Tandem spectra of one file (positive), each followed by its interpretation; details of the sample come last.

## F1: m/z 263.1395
263.1400:100[precursor] 157.0976:86[C7H13N2O2+ loss of C7H6O]
107.0498:73[C7H7O+ loss of C7H12N2O2] 86.0972:40[C5H12N+ loss of C9H7NO3]
158.1010:8 108.0530:6
246.1710:4 70.0661:3
85.0290:2 121.0651:2
245.1279:2 246.0766:2
97.0291:2 126.0920:2
87.1003:2 87.0446:2
202.0976:2 81.0342:2
220.0607:2
Identity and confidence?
Composition C14H19N2O3+; not identified further. Estimated probability 0.98. Observed at 1.5 min.

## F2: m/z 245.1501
126.0919:100[C7H12NO+ loss of C4H9NO3] 84.0815:60[C5H10N+ loss of C6H11NO4]
227.1397:16[C11H19N2O3+ loss of H2O] 86.0972:15[C5H12N+ loss of C6H9NO4]
189.1239:12[C8H17N2O3+ loss of C3H4O] 127.0953:11
128.1075:10[C7H14NO+ loss of C4H7NO3] 212.0923:8
166.0869:7[C9H12NO2+ loss of C2H9NO2] 141.1026:7[C7H13N2O+ loss of C4H8O3]
245.1520:7[precursor] 87.0561:6[C3H7N2O+ loss of C8H14O3]
85.0768:6[C4H9N2+ loss of C7H12O4] 185.1289:5[C9H17N2O2+ loss of C2H4O2]
187.1082:5[C8H15N2O3+ loss of C3H6O] 121.0655:5[C8H9O+ loss of C3H12N2O3]
155.0857:5 216.1025:5
229.1192:5[C10H17N2O4+ loss of CH4] 110.0242:5[C5H4NO2+ loss of C6H17NO2]
130.0868:5[C6H12NO2+ loss of C5H9NO2] 69.0707:4[C5H9+ loss of C6H12N2O4]
140.1073:4[C8H14NO+ loss of C3H7NO3] 143.1184:4[C7H15N2O+ loss of C4H6O3]
182.0971:4 161.0599:4
85.0846:3 107.0499:3
What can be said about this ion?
C11H21N2O4+; most likely C11H20N2O4 as [M+H]+. No structure assigned. Estimated probability 0.97. Observed at 1.5 min.
Chance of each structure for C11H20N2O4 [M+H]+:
0.16 CC(=O)NCCCCCNC(=O)CCC(=O)O (in silico)
0.84 other

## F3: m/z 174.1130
84.0816:100[C5H10N+ loss of C3H6O3] 87.0448:77[C4H7O2+ loss of C4H9NO]
80.0503:63[C5H6N+ loss of C3H10O3] 130.0871:62[C6H12NO2+ loss of C2H4O]
70.0660:59[C4H8N+ loss of C4H8O3] 174.1131:52[precursor]
115.0759:50[C6H11O2+ loss of C2H5NO] 156.1024:48[C8H14NO2+ loss of H2O]
98.9848:43 114.0920:42[C6H12NO+ loss of C2H4O2]
148.1124:39 114.0554:35[C5H8NO2+ loss of C3H8O]
88.0765:33[C4H10NO+ loss of C4H6O2] 86.0608:32[C4H8NO+ loss of C4H8O2]
132.1024:32[C6H14NO2+ loss of C2H2O] 128.0711:29[C6H10NO2+ loss of C2H6O]
116.0713:27[C5H10NO2+ loss of C3H6O] 72.0453:27[C3H6NO+ loss of C5H10O2]
126.0556:24[C6H8NO2+ loss of C2H8O] 108.0452:24[C6H6NO+ loss of C2H10O2]
128.1074:23[C7H14NO+ loss of CH2O2] 60.0565:21
156.0660:18 110.0607:18[C6H8NO+ loss of C2H8O2]
97.0291:18[C5H5O2+ loss of C3H11NO] 138.0919:17[C8H12NO+ loss of 2 H2O]
112.0762:17[C6H10NO+ loss of C2H6O2] 158.0970:17
What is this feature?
C8H16NO3+; most likely C8H15NO3 as [M+H]+. No structure assigned. Estimated probability 0.91. Observed at 1.6 min.
Chance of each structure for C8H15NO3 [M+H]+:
0.15 CC(=O)CC(C)NC(C)C(=O)O
0.85 other

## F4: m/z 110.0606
110.0607:100[precursor] 82.0659:6[C5H8N+ loss of CO]
83.0499:5[C5H7O+ loss of HCN] 55.0552:3[C4H7+ loss of C2HNO]
68.0504:2[C4H6N+ loss of C2H2O] 83.0611:2
93.0454:2 65.0395:2[C5H5+ loss of CH3NO]
92.0505:1[C6H6N+ loss of H2O] 69.0343:1[C4H5O+ loss of C2H3N]
67.0424:1 94.0294:1[C5H4NO+ loss of CH4]
69.0455:1 67.0550:1[C5H7+ loss of HNCO]
83.0692:1
Best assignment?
Composition C6H8NO+; not identified further. Estimated probability 0.95. Observed at 1.5 min.

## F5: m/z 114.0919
114.0919:100[precursor] 98.0608:31[C5H8NO+ loss of CH4]
72.0816:11[C4H10N+ loss of C2H2O] 69.0707:8[C5H9+ loss of CH3NO]
79.0551:6[C6H7+ loss of H2O + NH3] 96.0816:5[C6H10N+ loss of H2O]
86.0608:5[C4H8NO+ loss of C2H4] 70.0660:5[C4H8N+ loss of C2H4O]
55.0551:4[C4H7+ loss of C2H5NO] 68.0503:4[C4H6N+ loss of C2H6O]
69.0344:3[C4H5O+ loss of C2H7N] 97.0656:3[C6H9O+ loss of NH3]
96.0452:2 73.0656:1[C4H9O+ loss of C2H3N]
97.0292:1 87.0447:1
72.0452:1[C3H6NO+ loss of C3H6] 84.0451:1
Annotation?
Composition C6H12NO+; not identified further. Estimated probability 1.00. Observed at 1.5 min.
Chance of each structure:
0.19 Caprolactam, OC1=NCCCCC1 as [M+H]+
0.13 Aminocaproic acid, NCCCCCC(=O)O as [M+H-H2O]+
0.07 Leucine, CC(C)CC(N)C(=O)O as [M+H-H2O]+
0.61 other

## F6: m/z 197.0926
180.0661:100[C9H10NO3+ loss of NH3] 134.0605:51[C8H8NO+ loss of CH5NO2]
106.0658:36[C7H8N+ loss of C2H5NO3] 152.0711:27[C8H10NO2+ loss of CH3NO]
151.0871:20[C8H11N2O+ loss of CH2O2] 130.0505:17[C5H8NO3+ loss of C4H5N]
87.0449:16[C4H7O2+ loss of C5H6N2O] 85.0292:15[C4H5O2+ loss of C5H8N2O]
197.0944:15[precursor] 180.1014:15
70.0660:13[C4H8N+ loss of C5H5NO3] 181.0698:12
68.0504:12[C4H6N+ loss of C5H7NO3] 84.0452:12[C4H6NO+ loss of C5H7NO2]
136.0761:9[C8H10NO+ loss of CH3NO2] 97.0292:8[C5H5O2+ loss of C4H8N2O]
137.0600:8[C8H9O2+ loss of CH4N2O] 111.0923:8[C6H11N2+ loss of C3H2O3]
135.0640:7 154.0868:7[C8H12NO2+ loss of HNCO]
124.0763:7[C7H10NO+ loss of C2H3NO2] 69.0344:7[C4H5O+ loss of C5H8N2O2]
179.0828:6[C9H11N2O2+ loss of H2O] 126.0557:6[C6H8NO2+ loss of C3H5NO]
98.0606:6[C5H8NO+ loss of C4H5NO2] 152.1077:6
110.0610:6[C6H8NO+ loss of C3H5NO2] 179.1196:6
Which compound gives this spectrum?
Composition C9H13N2O3+; not identified further. Estimated probability 1.00. Observed at 1.6 min.

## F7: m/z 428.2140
84.0816:100 85.0292:92[C4H5O2+]
145.0501:63[C6H9O4+] 70.0660:38
127.0396:37[C6H7O3+] 325.1139:34[C12H21O10+ loss of C5H13NO]
69.0706:26[C5H9+] 97.0293:26[C5H5O2+]
137.0605:23[C8H9O2+] 163.0604:18[C6H11O5+]
223.1445:16 86.0970:14
69.0343:12[C4H5O+] 393.1665:11
206.1030:9[C8H16NO5+] 81.0341:7[C5H5O+]
134.0964:6 120.0813:6
144.1027:6 203.1392:6
107.0496:6[C7H7O+] 91.0397:5[C3H7O3+]
215.1397:5 191.1183:5
121.0652:5[C8H9O+] 72.0815:5
109.0290:5[C6H5O2+] 188.0924:5[C8H14NO4+]
What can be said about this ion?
Composition C17H34NO11+; not identified further. Estimated probability 0.99. Observed at 1.6 min.

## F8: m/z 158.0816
70.0660:100[C4H8N+ loss of C3H4O3] 112.0763:76[C6H10NO+ loss of CH2O2]
98.0608:60[C5H8NO+ loss of C2H4O2] 158.0816:45[precursor]
116.0712:36[C5H10NO2+ loss of C2H2O] 140.0710:25[C7H10NO2+ loss of H2O]
84.0816:23[C5H10N+ loss of C2H2O3] 72.0453:20[C3H6NO+ loss of C4H6O2]
98.0972:17 72.0816:17[C4H10N+ loss of C3H2O3]
131.0859:12 55.9354:11
71.0500:11[C4H7O+ loss of C3H5NO2] 95.0501:9[C6H7O+ loss of CH5NO2]
146.9620:9 99.0449:9[C5H7O2+ loss of C2H5NO]
140.1075:8 113.0795:8
57.0344:8[C3H5O+ loss of C4H7NO2] 128.9513:8
100.0764:8[C5H10NO+ loss of C2H2O2] 113.0604:8[C6H9O2+ loss of CH3NO]
153.9561:7 81.0344:7[C5H5O+ loss of C2H7NO2]
71.0694:7 85.0292:7[C4H5O2+ loss of C3H7NO]
114.0558:7[C5H8NO2+ loss of C2H4O] 144.0579:7
Identity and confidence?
Composition C7H12NO3+; not identified further. Estimated probability 1.00. Observed at 1.5 min.
Chance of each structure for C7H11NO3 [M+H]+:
0.17 N-acetylproline, CC(=O)N1CCCC1C(=O)O
0.83 other

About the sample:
Organism or sample type: Cyrtopodium glutiniferum
Instrument: Q Exactive Plus
Preparation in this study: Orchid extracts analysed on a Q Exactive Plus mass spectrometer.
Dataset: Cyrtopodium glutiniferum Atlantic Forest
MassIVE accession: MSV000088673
